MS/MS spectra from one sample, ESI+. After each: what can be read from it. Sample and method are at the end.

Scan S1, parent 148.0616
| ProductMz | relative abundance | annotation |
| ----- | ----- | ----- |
| 84.044 | 19 | C4H6NO+ |
| 57.052 | 5 |  |
| 56.049 | 100 | C3H6N+ |
| 41.038 | 26 | C3H5+ |
Assignment: [M+H]+ of C5H9NO4: glutamic acid, NC(CCC(=O)O)C(=O)O. RT 17.2 min.
Candidates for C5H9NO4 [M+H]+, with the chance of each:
  92% glutamic acid, NC(CCC(=O)O)C(=O)O
  8% something else

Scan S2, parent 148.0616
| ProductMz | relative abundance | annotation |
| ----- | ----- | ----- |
| 148.060 | 9 | C5H10NO4+ precursor |
| 131.053 | 5 |  |
| 130.050 | 33 | C5H8NO3+ |
| 102.055 | 42 | C4H8NO2+ |
| 85.048 | 3 |  |
| 84.044 | 100 | C4H6NO+ |
Assignment: C5H9NO4, seen as [M+H]+. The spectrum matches glutamic acid, NC(CCC(=O)O)C(=O)O (MSI level 2). RT 17.2 min.

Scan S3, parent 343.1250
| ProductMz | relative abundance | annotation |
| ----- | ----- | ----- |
| 127.039 | 22 | C6H7O3+ |
| 117.054 | 44 | C5H9O3+ |
| 111.064 | 14 |  |
| 99.044 | 100 | C5H7O2+ |
| 85.027 | 22 | C4H5O2+ |
| 81.033 | 28 | C5H5O+ |
| 75.043 | 18 | C3H7O2+ |
| 73.028 | 51 | C3H5O2+ |
| 71.049 | 39 | C4H7O+ |
| 71.012 | 74 | C3H3O2+ |
| 69.034 | 13 | C4H5O+ |
| 59.048 | 16 |  |
| 57.033 | 47 | C3H5O+ |
| 55.018 | 33 | C3H3O+ |
| 53.038 | 19 | C4H5+ |
| 45.033 | 24 | C2H5O+ |
| 43.053 | 26 |  |
| 43.017 | 49 | C2H3O+ |
Assignment: C12H23O11+; most likely C12H22O11 as [M+H]+. No structure assigned. RT 17.3 min.

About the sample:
Species: Mus musculus
Mass spectrometer: Agilent 6545 series quadrupole
Preparation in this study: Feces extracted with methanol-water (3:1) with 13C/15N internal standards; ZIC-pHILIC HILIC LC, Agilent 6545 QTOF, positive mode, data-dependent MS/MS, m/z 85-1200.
Strain: C57BL/6
Mouse group: B
Material: feces
Time: day 8
Title: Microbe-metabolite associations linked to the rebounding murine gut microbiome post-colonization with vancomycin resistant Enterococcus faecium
